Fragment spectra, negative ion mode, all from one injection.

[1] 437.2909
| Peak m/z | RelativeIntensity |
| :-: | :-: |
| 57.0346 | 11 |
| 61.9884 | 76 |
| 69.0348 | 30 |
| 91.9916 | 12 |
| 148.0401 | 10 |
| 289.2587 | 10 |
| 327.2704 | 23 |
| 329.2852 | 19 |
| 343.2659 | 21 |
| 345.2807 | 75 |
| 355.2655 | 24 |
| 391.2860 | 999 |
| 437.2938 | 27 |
Ion formula C25H41O6-; adduct and structure open. Likely class: Steroids and steroid derivatives. Estimated probability 1.00. tR 1.3 min. CE 53.
Peaks:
- 437.2938 = C25H41O6- (precursor)
- 391.2860 = C24H39O4- loss of CH2O2
- 345.2807 = C23H37O2- loss of C2H4O4

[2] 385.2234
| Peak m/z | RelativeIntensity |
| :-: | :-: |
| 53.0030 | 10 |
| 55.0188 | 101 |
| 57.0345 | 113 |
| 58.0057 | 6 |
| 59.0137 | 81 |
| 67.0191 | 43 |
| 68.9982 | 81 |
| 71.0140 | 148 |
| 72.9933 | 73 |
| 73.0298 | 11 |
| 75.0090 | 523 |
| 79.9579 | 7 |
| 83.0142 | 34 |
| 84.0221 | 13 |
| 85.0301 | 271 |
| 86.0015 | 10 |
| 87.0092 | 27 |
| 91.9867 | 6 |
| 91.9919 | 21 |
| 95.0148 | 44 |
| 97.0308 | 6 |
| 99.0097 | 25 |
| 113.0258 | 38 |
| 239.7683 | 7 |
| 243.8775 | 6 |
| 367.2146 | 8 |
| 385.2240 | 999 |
Ion formula probably C20H33O7-. Estimated probability 0.67. tR 1.6 min. CE 53.
Peaks:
- 385.2240 = C20H33O7- (precursor)
- 99.0097 = C4H3O3-
- 95.0148 = C5H3O2-
- 87.0092 = C3H3O3-
- 85.0301 = C4H5O2-
- 83.0142 = C4H3O2-
- 75.0090 = C2H3O3-
- 72.9933 = C2HO3-
- 71.0140 = C3H3O2-
- 68.9982 = C3HO2-
- 67.0191 = C4H3O-
- 59.0137 = C2H3O2-
- 57.0345 = C3H5O-
- 55.0188 = C3H3O-

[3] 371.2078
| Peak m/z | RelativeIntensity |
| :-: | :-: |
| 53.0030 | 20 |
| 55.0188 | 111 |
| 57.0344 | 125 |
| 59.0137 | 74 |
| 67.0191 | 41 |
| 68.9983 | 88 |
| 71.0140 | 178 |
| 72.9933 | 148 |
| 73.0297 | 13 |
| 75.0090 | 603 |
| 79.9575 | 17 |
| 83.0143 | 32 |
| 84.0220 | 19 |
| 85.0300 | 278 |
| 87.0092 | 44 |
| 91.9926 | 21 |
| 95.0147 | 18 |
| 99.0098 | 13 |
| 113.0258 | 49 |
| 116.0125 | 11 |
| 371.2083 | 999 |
Ion formula probably C19H31O7-. Estimated probability 0.70. tR 1.6 min. CE 53.
Peaks:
- 371.2083 = C19H31O7- (precursor)
- 87.0092 = C3H3O3-
- 85.0300 = C4H5O2-
- 83.0143 = C4H3O2-
- 75.0090 = C2H3O3-
- 72.9933 = C2HO3-
- 71.0140 = C3H3O2-
- 68.9983 = C3HO2-
- 67.0191 = C4H3O-
- 59.0137 = C2H3O2-
- 57.0344 = C3H5O-
- 55.0188 = C3H3O-

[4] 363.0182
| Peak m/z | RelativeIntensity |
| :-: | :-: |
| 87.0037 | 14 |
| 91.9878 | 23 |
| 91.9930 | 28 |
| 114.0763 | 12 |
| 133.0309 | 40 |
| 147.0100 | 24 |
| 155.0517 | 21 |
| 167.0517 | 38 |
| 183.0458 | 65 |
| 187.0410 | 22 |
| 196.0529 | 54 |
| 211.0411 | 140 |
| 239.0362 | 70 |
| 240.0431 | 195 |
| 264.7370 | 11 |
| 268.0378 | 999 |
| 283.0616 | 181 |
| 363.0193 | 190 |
Ion C16H11O8S-, likely [M-H]- of C16H12O8S; structure open. Estimated probability 0.97. tR 1.6 min. CE 53.
Peaks:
- 363.0193 = C16H11O8S- (precursor)
- 283.0616 = C16H11O5- loss of SO3
- 268.0378 = C15H8O5-•
- 240.0431 = C14H8O4-•
- 211.0411 = C13H7O3-
- 183.0458 = C12H7O2-

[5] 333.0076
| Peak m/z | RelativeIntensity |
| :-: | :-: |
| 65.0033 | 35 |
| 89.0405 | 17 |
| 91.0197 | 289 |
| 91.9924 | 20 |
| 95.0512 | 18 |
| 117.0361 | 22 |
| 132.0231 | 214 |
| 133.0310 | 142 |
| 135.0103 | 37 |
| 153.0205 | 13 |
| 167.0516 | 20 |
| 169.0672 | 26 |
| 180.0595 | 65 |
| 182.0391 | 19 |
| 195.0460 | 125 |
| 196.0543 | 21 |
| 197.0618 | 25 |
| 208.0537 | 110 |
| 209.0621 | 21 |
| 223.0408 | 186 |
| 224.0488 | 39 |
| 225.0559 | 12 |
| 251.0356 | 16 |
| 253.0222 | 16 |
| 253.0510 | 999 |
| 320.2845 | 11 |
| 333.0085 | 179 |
Ion C15H9O7S-, likely [M-H]- of C15H10O7S; structure open. Likely class: Isoflavonoids. Estimated probability 0.99. tR 1.7 min. CE 53.
Chance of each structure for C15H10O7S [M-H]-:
- [3-(4-hydroxyphenyl)-4-oxochromen-7-yl] hydrogen sulfate, O=c1c(-c2ccc(O)cc2)coc2cc(OS(=O)(=O)O)ccc12 6%
- Daidzein 4'-sulfate, O=c1c(-c2ccc(OS(=O)(=O)O)cc2)coc2cc(O)ccc12 6%
- not listed 88%
Peaks:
- 333.0085 = C15H9O7S- (precursor)
- 253.0510 = C15H9O4- loss of SO3
- 208.0537 = C14H8O2-•
- 195.0460 = C13H7O2-

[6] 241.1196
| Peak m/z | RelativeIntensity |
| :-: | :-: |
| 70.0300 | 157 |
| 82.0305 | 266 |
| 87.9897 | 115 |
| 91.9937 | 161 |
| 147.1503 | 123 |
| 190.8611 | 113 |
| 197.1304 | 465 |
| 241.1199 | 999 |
Ion C11H17N2O4-, likely [M-H]- of C11H18N2O4; structure open. Estimated probability 0.94. tR 1.8 min. CE 53.
Chance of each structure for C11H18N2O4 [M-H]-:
- Pyroglutamylleucine, CC(C)CC(NC(=O)C1CCC(=O)N1)C(=O)O 11%
- not listed 89%
Peaks:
- 241.1199 = C11H17N2O4- (precursor)
- 197.1304 = C10H17N2O2- loss of CO2
- 82.0305 = C4H4NO-
- 70.0300 = C3H4NO-

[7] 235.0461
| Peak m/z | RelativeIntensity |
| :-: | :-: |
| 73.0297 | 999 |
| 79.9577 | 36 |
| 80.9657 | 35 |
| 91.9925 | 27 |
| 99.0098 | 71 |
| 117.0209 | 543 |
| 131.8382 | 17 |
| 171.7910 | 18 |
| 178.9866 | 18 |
Ion formula C8H11O8-; adduct and structure open. Estimated probability 0.98. tR 1.9 min. CE 53.
Peaks:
- 99.0098 = C4H3O3-
- 73.0297 = C3H5O2-

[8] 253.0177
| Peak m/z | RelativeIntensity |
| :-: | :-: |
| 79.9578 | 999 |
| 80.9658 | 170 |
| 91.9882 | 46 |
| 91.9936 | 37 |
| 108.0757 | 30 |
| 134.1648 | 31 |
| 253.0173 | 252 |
Ion C11H9O5S-, likely [M-H]- of C11H10O5S; structure open. Estimated probability 0.98. tR 2.0 min. CE 53.
Chance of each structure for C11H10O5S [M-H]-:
- menadione sulfonic acid, CC1(S(=O)(=O)O)CC(=O)c2ccccc2C1=O 21%
- not listed 79%
Peaks:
- 253.0173 = C11H9O5S- (precursor)
- 80.9658 = HO3S-

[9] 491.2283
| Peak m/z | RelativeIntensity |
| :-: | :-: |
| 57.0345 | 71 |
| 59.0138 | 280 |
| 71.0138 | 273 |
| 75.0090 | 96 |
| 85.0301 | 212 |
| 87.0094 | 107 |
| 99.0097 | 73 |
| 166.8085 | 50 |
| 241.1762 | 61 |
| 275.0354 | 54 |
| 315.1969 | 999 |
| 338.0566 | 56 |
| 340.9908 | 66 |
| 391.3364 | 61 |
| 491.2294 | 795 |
Ion C26H35O9-, likely [M-H]- of C26H36O9; structure open. Estimated probability 0.96. tR 2.2 min. CE 53.
Peaks:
- 491.2294 = C26H35O9- (precursor)
- 315.1969 = C20H27O3-
- 99.0097 = C4H3O3-
- 87.0094 = C3H3O3-
- 85.0301 = C4H5O2-
- 75.0090 = C2H3O3-
- 71.0138 = C3H3O2-
- 59.0138 = C2H3O2-
- 57.0345 = C3H5O-

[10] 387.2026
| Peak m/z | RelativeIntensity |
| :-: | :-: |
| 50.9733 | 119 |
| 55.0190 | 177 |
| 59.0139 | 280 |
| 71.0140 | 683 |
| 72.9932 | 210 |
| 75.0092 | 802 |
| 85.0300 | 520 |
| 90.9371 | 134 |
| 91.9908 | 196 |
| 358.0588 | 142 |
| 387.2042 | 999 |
Ion C19H31O8-, likely [M-H]- of C19H32O8; structure open. Estimated probability 0.88. tR 2.3 min. CE 53.
Peaks:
- 387.2042 = C19H31O8- (precursor)
- 85.0300 = C4H5O2-
- 75.0092 = C2H3O3-
- 72.9932 = C2HO3-
- 71.0140 = C3H3O2-
- 59.0139 = C2H3O2-
- 55.0190 = C3H3O-

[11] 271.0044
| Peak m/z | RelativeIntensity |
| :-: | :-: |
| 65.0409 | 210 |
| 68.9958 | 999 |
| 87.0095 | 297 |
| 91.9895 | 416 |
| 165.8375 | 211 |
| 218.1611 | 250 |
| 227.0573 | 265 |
Unassigned. tR 2.5 min. CE 53.

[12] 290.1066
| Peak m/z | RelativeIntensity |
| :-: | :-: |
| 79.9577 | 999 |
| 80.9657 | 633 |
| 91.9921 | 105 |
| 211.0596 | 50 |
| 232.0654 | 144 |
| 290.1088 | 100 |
Ion formula C12H20NO5S-; adduct and structure open. Estimated probability 0.91. tR 2.7 min. CE 53.
Peaks:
- 290.1088 = C12H20NO5S- (precursor)
- 232.0654 = C9H14NO4S- loss of C3H6O
- 80.9657 = HO3S-

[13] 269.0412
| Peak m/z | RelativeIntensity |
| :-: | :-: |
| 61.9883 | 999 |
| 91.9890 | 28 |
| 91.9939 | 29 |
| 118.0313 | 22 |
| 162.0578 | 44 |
Ion formula C10H9N2O7-; adduct and structure open. Estimated probability 0.98. tR 3.0 min. CE 53.

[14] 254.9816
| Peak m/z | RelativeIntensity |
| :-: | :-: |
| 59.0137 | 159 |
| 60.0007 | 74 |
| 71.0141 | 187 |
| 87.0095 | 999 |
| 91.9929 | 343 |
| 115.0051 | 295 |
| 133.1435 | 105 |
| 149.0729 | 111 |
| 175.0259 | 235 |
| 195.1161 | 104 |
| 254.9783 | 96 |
Ion C6H7O9S-, likely [M-H]- of C6H8O9S; structure open. Estimated probability 0.94. tR 4.3 min. CE 53.
Chance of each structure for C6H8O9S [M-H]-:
- ascorbic acid 2-sulfate, O=C1OC(C(O)CO)C(O)=C1OS(=O)(=O)O 43%
- Ascorbic acid 3-sulfate, O=C1OC(C(O)CO)C(OS(=O)(=O)O)=C1O 20%
- not listed 37%
Peaks:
- 175.0259 = C6H7O6- loss of SO3
- 87.0095 = C3H3O3-
- 71.0141 = C3H3O2-
- 59.0137 = C2H3O2-

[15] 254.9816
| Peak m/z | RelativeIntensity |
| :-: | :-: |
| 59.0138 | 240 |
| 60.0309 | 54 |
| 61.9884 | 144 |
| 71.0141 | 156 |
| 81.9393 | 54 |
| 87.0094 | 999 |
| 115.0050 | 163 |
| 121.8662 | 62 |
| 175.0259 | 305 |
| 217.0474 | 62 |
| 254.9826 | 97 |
Ion formula C6H7O9S-; adduct and structure open. Estimated probability 0.99. tR 4.8 min. CE 53.
Peaks:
- 254.9826 = C6H7O9S- (precursor)
- 175.0259 = C6H7O6- loss of SO3
- 87.0094 = C3H3O3-
- 71.0141 = C3H3O2-
- 59.0138 = C2H3O2-

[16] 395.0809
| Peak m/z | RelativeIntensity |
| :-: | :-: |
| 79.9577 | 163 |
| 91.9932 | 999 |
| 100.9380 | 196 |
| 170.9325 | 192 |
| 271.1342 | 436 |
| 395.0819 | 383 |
Unassigned. tR 6.2 min. CE 53.

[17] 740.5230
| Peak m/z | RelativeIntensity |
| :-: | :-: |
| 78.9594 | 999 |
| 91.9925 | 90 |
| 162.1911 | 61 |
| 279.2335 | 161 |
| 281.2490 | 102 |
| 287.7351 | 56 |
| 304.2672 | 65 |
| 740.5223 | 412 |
Ion formula probably C41H75NO8P-. Likely class: Glycerophospholipids. Estimated probability 0.54. tR 6.7 min. CE 53.
Peaks:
- 740.5223 = C41H75NO8P- (precursor)
- 281.2490 = C18H33O2-
- 279.2335 = C18H31O2-
- 78.9594 = O3P-

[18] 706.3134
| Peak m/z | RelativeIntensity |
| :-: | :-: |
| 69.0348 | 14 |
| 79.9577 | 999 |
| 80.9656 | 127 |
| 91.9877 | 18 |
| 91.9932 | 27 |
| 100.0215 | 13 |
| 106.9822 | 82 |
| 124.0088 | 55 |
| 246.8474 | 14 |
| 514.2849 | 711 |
Unassigned. tR 7.0 min. CE 53.

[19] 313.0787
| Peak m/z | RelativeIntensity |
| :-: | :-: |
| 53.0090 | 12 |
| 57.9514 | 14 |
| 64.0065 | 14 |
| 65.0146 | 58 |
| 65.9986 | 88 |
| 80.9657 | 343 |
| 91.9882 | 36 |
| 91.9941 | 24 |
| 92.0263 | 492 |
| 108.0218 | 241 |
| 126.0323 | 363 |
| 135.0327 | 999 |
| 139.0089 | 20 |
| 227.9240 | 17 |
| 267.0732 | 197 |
Ion formula C11H13N4O7-; adduct and structure open. Likely class: Purine nucleosides. Estimated probability 1.00. tR 7.4 min. CE 53.
Peaks:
- 267.0732 = C10H11N4O5- loss of CH2O2
- 135.0327 = C7H5NO2-•
- 126.0323 = C6H6O3-•
- 108.0218 = C6H4O2-•
- 92.0263 = C4H2N3-
- 65.9986 = C3NO-
- 65.0146 = C3HN2-

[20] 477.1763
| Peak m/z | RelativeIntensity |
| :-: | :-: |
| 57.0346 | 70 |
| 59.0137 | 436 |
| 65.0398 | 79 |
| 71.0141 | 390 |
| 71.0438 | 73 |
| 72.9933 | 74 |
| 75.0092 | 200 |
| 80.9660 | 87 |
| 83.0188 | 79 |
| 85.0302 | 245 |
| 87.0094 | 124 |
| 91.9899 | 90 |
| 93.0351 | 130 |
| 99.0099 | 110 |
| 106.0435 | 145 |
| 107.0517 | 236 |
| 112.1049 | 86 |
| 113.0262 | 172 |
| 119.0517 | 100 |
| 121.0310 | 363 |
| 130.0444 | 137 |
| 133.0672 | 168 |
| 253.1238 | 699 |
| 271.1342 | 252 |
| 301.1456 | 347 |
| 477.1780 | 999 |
Ion C24H29O10-, likely [M-H]- of C24H30O10; structure open. Estimated probability 0.97. tR 7.5 min. CE 53.
Chance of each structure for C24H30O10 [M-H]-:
- Enterodiol glucuronide, O=C(O)C1OC(Oc2cccc(CC(CO)C(CO)Cc3cccc(O)c3)c2)C(O)C(O)C1O 49%
- not listed 51%
Peaks:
- 477.1780 = C24H29O10- (precursor)
- 301.1456 = C18H21O4-
- 271.1342 = C17H19O3-
- 253.1238 = C17H17O2-
- 106.0435 = C7H6O-•
- 93.0351 = C6H5O-
- 87.0094 = C3H3O3-
- 85.0302 = C4H5O2-
- 75.0092 = C2H3O3-
- 72.9933 = C2HO3-
- 71.0141 = C3H3O2-
- 65.0398 = C5H5-
- 59.0137 = C2H3O2-
- 57.0346 = C3H5O-

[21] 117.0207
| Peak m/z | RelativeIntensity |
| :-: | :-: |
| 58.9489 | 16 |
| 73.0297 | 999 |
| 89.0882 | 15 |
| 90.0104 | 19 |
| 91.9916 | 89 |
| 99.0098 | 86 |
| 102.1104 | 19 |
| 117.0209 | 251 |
Not annotated. tR 7.7 min. CE 53.

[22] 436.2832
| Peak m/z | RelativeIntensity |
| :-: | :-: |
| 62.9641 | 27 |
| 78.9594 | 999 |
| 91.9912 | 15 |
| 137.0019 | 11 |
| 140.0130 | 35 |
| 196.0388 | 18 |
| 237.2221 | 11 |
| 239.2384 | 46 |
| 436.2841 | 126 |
Ion C21H43NO6P-, likely [M-H]- of C21H44NO6P; structure open. Estimated probability 1.00. tR 7.7 min. CE 53.
Peaks:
- 436.2841 = C21H43NO6P- (precursor)
- 239.2384 = C16H31O-
- 78.9594 = O3P-

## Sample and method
Organism or sample type: Mus musculus
MS platform: Thermo Q Exactive Orbitrap
Study design: Tests whether hypothalamic signalling changes the gut environment. Male mice received intracerebroventricular leptin or saline, and duodenal content was profiled by metabolomics four hours later.
Material: duodenum intestinal content
Treatment: vehicle (saline)
Time: 4 h after injection
Run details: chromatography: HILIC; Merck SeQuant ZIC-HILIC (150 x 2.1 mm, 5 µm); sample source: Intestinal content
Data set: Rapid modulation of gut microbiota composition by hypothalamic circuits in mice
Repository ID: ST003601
